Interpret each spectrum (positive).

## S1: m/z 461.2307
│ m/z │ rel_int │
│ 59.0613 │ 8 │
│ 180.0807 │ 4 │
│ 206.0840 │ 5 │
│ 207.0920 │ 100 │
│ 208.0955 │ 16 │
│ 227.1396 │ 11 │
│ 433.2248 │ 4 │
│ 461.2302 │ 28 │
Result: Main product ions: 227.1396 C11H19N2O3+, 207.0920 C14H11N2+. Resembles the [M+H]+ spectrum of Pratosartan (CCCc1nc2c(n1Cc1ccc(-c3ccccc3-c3nn[nH]n3)cc1)C(=O)CCCC2, m/z 427.2241); the precursor differs by +H2O2. Formula C25H28N6O3, [M+H]+. The link is tentative. Retention time: 101 s.

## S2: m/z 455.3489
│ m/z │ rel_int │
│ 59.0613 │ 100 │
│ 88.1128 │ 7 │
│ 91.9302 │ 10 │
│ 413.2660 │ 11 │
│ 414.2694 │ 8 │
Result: Composition C25H47N2O5+; not identified further. Another ion of the same compound would help confirm this. Confidence 0.96. Retention time: 210 s.

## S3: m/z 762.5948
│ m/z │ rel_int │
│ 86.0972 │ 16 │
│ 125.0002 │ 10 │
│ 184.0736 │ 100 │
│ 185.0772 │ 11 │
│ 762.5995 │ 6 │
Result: Assigned ions: 184.0736 C5H15NO4P+, 125.0002 C2H6O4P+, 86.0972 C5H12N+. Lipid PC 34:0 (C42H84NO8P, [M+H]+); chains and positions are not fixed. Confidence 0.95. Retention time: 819 s.

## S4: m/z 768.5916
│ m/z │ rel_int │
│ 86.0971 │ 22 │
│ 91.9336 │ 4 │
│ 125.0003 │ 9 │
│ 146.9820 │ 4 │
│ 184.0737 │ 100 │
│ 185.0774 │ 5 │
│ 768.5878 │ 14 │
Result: Fragment formulas: 184.0737 C5H15NO4P+, 125.0003 C2H6O4P+, 86.0971 C5H12N+. Composition C44H83NO7P+; not identified further. Confidence 0.96. Retention time: 832 s.

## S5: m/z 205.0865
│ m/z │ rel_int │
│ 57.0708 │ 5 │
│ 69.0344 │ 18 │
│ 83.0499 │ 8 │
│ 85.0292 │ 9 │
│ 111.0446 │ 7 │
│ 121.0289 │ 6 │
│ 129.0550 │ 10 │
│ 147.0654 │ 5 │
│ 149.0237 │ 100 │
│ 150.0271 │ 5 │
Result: Fragment formulas: 149.0237 C8H5O3+, 129.0550 C6H9O3+, 111.0446 C6H7O2+, 85.0292 C4H5O2+, 83.0499 C5H7O+, 69.0344 C4H5O+. Composition C12H13O3+; not identified further. Class: Benzene and substituted derivatives. Confidence 1.00. Retention time: 108 s.

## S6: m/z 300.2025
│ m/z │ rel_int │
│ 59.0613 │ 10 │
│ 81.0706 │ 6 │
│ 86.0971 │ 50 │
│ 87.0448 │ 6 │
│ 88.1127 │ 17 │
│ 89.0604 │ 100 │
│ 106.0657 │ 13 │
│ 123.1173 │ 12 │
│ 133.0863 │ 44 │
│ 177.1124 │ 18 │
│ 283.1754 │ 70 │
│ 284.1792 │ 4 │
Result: Peaks explained: 283.1754 C12H27O7+, 133.0863 C6H13O3+, 123.1173 C9H15+, 89.0604 C4H9O2+, 87.0448 C4H7O2+, 81.0706 C6H9+. Composition C12H30NO7+; not identified further. Class: Organooxygen compounds. Confidence 1.00. Retention time: 101 s.

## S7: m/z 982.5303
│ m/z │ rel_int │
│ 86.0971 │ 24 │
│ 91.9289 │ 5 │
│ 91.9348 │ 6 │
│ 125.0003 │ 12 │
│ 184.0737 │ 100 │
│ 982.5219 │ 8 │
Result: No confident match or formula. Retention time: 557 s.

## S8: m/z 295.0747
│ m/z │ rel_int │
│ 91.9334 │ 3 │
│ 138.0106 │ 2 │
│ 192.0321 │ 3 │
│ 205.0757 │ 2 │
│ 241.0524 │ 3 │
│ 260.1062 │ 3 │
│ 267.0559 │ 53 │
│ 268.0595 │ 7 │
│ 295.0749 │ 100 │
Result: Main product ions: 241.0524 C14H10ClN2+, 192.0321 C9H7ClN3+. C16H11ClN4, [M+H]+: estazolam or an isomer (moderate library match). Clc1ccc2c(c1)C(c1ccccc1)=NCc1nncn1-2. (Benzodiazepines). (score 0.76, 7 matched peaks). Retention time: 115 s.

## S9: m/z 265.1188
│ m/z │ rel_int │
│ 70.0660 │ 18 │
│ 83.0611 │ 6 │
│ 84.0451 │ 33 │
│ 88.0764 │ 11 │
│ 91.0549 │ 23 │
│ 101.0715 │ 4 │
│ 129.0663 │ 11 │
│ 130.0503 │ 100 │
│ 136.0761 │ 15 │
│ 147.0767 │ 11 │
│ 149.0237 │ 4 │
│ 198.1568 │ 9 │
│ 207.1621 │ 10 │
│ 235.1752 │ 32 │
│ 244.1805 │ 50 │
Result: Fragment formulas: 130.0503 C5H8NO3+, 91.0549 C7H7+, 84.0451 C4H6NO+. Composition C13H17N2O4+; not identified further. Possibly formed in the source. Confidence 1.00. Retention time: 99 s.

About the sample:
Species: Homo sapiens
Instrument: Q-Exactive
Preparation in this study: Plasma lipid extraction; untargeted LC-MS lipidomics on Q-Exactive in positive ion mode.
Method: positive mode LC-MS, Q-Exactive
Clinical group: early-stage lung cancer
Material: plasma
Study: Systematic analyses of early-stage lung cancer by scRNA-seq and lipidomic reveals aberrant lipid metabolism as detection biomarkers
